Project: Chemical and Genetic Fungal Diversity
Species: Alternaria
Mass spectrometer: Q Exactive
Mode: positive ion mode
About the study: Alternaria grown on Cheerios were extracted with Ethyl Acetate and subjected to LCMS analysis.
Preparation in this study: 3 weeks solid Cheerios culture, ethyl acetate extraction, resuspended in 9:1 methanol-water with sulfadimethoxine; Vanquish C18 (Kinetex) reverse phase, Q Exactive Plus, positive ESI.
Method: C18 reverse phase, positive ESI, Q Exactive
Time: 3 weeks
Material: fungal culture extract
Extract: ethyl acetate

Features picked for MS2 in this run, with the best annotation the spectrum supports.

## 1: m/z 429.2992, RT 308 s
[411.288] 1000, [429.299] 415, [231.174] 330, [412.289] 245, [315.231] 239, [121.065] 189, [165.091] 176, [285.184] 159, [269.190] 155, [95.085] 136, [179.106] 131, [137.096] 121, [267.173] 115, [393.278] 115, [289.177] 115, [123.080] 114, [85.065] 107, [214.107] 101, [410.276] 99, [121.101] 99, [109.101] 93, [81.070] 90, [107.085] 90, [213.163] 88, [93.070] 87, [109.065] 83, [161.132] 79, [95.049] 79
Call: Composition C27H41O4+; not identified further.
Assigned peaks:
429.299 C27H41O4+ (precursor)
411.288 C27H39O3+ (H2O lost)
393.278 C27H37O2+ (2 H2O lost)
315.231 C21H31O2+
285.184 C19H25O2+
269.190 C19H25O+
267.173 C19H23O+
231.174 C16H23O+
213.163 C16H21+
179.106 C11H15O2+
165.091 C10H13O2+
161.132 C12H17+
137.096 C9H13O+
123.080 C8H11O+
121.101 C9H13+
121.065 C8H9O+
109.101 C8H13+
109.065 C7H9O+
107.085 C8H11+
95.085 C7H11+
95.049 C6H7O+
93.070 C7H9+
85.065 C5H9O+
81.070 C6H9+

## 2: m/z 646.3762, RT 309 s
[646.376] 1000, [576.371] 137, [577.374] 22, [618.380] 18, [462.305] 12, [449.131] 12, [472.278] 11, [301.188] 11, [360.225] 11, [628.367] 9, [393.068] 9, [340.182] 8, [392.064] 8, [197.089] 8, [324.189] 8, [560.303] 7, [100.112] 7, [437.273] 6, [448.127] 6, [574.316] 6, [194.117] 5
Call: C31H53N5NaO8+; most likely C31H53N5O8 as [M+Na]+. No structure assigned.
Assigned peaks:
646.376 C31H53N5NaO8+ (precursor)
628.367 C31H51N5NaO7+ (H2O lost)
618.380 C30H53N5NaO7+ (CO lost)
576.371 C28H51N5NaO6+ (C3H2O2 lost)
560.303 C26H43N5NaO7+ (C5H10O lost)
437.273 C20H38N4NaO5+
360.225 C18H31N3NaO3+
340.182 C11H26N5O7+
324.189 C14H27N3NaO4+
301.188 C16H26N2NaO2+
197.089 C7H14N2NaO3+
100.112 C6H14N+

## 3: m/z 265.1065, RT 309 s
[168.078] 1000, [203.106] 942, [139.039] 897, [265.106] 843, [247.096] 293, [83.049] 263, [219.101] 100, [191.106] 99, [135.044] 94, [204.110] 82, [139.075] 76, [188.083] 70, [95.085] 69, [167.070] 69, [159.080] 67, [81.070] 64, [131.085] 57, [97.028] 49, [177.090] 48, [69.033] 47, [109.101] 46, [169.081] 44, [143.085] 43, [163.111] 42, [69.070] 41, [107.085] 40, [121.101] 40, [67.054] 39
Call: Composition C14H17O5+; not identified further.
Assigned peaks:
265.106 C14H17O5+ (precursor)
247.096 C14H15O4+ (H2O lost)
219.101 C13H15O3+ (CH2O2 lost)
203.106 C13H15O2+ (CH2O3 lost)
191.106 C12H15O2+ (C2H2O3 lost)
177.090 C11H13O2+ (C3H4O3 lost)
168.078 C9H12O3+•
167.070 C9H11O3+ (C5H6O2 lost)
163.111 C11H15O+
159.080 C11H11O+
143.085 C11H11+
139.075 C8H11O2+
139.039 C7H7O3+
135.044 C8H7O2+
131.085 C10H11+
109.101 C8H13+
97.028 C5H5O2+
95.085 C7H11+
83.049 C5H7O+
81.070 C6H9+
69.070 C5H9+
69.033 C4H5O+

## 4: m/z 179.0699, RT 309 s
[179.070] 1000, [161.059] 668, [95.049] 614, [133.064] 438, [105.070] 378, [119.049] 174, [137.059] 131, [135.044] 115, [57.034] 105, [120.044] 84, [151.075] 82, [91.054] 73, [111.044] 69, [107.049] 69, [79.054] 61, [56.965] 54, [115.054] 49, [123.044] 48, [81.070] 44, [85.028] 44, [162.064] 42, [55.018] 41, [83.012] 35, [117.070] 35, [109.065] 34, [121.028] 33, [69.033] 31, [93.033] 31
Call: C10H11O3+; most likely C10H10O3 as [M+H]+. No structure assigned.
Assigned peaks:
179.070 C10H11O3+ (precursor)
161.059 C10H9O2+ (H2O lost)
151.075 C9H11O2+ (CO lost)
137.059 C8H9O2+ (C2H2O lost)
135.044 C8H7O2+ (C2H4O lost)
133.064 C9H9O+ (CH2O2 lost)
123.044 C7H7O2+ (C3H4O lost)
121.028 C7H5O2+ (C3H6O lost)
119.049 C8H7O+ (C2H4O2 lost)
117.070 C9H9+ (CH2O3 lost)
115.054 C9H7+ (CH2O2 + H2O lost)
111.044 C6H7O2+ (C4H4O lost)
109.065 C7H9O+ (C3H2O2 lost)
107.049 C7H7O+ (C3H4O2 lost)
105.070 C8H9+ (C2H2O3 lost)
95.049 C6H7O+ (C4H4O2 lost)
93.033 C6H5O+ (C4H6O2 lost)
91.054 C7H7+ (C3H4O3 lost)
85.028 C4H5O2+ (C6H6O lost)
83.012 C4H3O2+ (C6H8O lost)
81.070 C6H9+ (C4H2O3 lost)
79.054 C6H7+
69.033 C4H5O+
57.034 C3H5O+
55.018 C3H3O+

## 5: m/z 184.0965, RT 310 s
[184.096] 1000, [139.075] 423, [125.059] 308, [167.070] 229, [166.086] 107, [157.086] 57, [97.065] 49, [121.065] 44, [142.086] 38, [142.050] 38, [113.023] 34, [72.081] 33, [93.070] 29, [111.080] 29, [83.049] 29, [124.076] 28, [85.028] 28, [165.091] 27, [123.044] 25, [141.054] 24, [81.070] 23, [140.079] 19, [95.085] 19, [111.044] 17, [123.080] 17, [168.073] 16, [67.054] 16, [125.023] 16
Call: Composition C9H14NO3+; not identified further.
Assigned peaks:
184.096 C9H14NO3+ (precursor)
167.070 C9H11O3+ (NH3 lost)
166.086 C9H12NO2+ (H2O lost)
157.086 C8H13O3+ (HCN lost)
142.086 C7H12NO2+ (C2H2O lost)
142.050 C6H8NO3+ (C3H6 lost)
141.054 C7H9O3+ (C2H5N lost)
139.075 C8H11O2+ (CH3NO lost)
125.059 C7H9O2+ (C2H5NO lost)
124.076 C7H10NO+ (C2H4O2 lost)
123.080 C8H11O+ (CH3NO2 lost)
123.044 C7H7O2+ (C2H7NO lost)
121.065 C8H9O+ (CH5NO2 lost)
113.023 C5H5O3+ (C4H9N lost)
111.080 C7H11O+ (C2H3NO2 lost)
111.044 C6H7O2+ (C3H7NO lost)
97.065 C6H9O+ (C3H5NO2 lost)
95.085 C7H11+ (C2H3NO3 lost)
93.070 C7H9+ (C2H5NO3 lost)
85.028 C4H5O2+ (C5H9NO lost)
83.049 C5H7O+
81.070 C6H9+
72.081 C4H10N+

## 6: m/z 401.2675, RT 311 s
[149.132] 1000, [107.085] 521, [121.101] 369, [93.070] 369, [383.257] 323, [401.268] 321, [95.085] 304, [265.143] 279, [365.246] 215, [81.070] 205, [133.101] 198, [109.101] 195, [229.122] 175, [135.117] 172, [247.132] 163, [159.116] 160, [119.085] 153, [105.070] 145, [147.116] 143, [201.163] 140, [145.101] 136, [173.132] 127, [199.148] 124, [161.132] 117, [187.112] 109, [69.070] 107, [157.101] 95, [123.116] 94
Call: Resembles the [M+H-H2O]+ spectrum of terpestacin (CC1=CCC2(C)C(=O)C(O)=C(C(C)CO)C2CC=C(C)C(O)CCC(C)=CCC1, m/z 385.2737); the precursor differs by +O. Ion formula C25H37O4+. Likely change: an extra oxygen (hydroxylated or oxidized form). Treat the relationship as a lead only.
Assigned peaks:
401.268 C25H37O4+ (precursor)
383.257 C25H35O3+ (H2O lost)
365.246 C25H33O2+ (2 H2O lost)
247.132 C15H19O3+
229.122 C15H17O2+
201.163 C15H21+
173.132 C13H17+
161.132 C12H17+
159.116 C12H15+
157.101 C12H13+
149.132 C11H17+
147.116 C11H15+
145.101 C11H13+
135.117 C10H15+
133.101 C10H13+
123.116 C9H15+
121.101 C9H13+
119.085 C9H11+
109.101 C8H13+
107.085 C8H11+
105.070 C8H9+
95.085 C7H11+
93.070 C7H9+
81.070 C6H9+

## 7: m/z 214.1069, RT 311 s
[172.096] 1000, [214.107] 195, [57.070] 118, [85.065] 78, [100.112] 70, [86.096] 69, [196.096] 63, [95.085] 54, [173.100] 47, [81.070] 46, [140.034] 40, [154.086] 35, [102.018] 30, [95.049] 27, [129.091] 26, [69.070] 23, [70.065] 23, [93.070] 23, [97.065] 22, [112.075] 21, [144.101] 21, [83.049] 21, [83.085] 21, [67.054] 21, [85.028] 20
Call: Composition C10H16NO4+; not identified further.
Assigned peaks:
214.107 C10H16NO4+ (precursor)
196.096 C10H14NO3+ (H2O lost)
172.096 C8H14NO3+ (C2H2O lost)
140.034 C6H6NO3+ (C4H10O lost)
100.112 C6H14N+
95.085 C7H11+
86.096 C5H12N+
85.065 C5H9O+
81.070 C6H9+
57.070 C4H9+

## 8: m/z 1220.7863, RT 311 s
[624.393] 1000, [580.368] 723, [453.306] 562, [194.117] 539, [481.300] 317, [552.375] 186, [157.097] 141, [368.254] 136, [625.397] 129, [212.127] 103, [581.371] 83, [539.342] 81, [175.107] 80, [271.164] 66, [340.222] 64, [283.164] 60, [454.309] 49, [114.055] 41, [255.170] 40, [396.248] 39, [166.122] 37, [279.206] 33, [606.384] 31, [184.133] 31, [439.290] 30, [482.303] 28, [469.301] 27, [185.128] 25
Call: No annotation.

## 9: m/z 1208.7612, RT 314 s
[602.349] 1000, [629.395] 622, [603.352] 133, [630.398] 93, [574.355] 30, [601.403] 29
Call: Not annotated.

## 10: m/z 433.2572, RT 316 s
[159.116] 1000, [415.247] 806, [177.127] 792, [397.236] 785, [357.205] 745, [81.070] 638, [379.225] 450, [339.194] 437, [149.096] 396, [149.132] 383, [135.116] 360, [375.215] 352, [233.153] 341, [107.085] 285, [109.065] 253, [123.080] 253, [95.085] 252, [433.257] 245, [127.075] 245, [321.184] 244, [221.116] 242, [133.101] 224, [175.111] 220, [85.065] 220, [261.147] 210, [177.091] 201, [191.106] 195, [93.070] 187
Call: Composition C25H37O6+; not identified further.
Assigned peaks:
433.257 C25H37O6+ (precursor)
415.247 C25H35O5+ (H2O lost)
397.236 C25H33O4+ (2 H2O lost)
379.225 C25H31O3+ (3 H2O lost)
375.215 C22H31O5+ (C3H6O lost)
357.205 C22H29O4+ (C3H8O2 lost)
339.194 C22H27O3+ (C3H10O3 lost)
321.184 C22H25O2+
261.147 C16H21O3+
233.153 C15H21O2+
221.116 C13H17O3+
191.106 C12H15O2+
177.127 C12H17O+
177.091 C11H13O2+
175.111 C12H15O+
159.116 C12H15+
149.132 C11H17+
149.096 C10H13O+
135.116 C10H15+
133.101 C10H13+
127.075 C7H11O2+
123.080 C8H11O+
109.065 C7H9O+
107.085 C8H11+
95.085 C7H11+
93.070 C7H9+
85.065 C5H9O+
81.070 C6H9+

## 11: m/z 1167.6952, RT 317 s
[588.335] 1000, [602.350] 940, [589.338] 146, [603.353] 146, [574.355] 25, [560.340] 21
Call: Unassigned.

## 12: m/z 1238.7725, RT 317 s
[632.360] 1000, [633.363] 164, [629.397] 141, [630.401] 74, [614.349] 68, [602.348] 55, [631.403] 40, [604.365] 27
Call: No annotation.
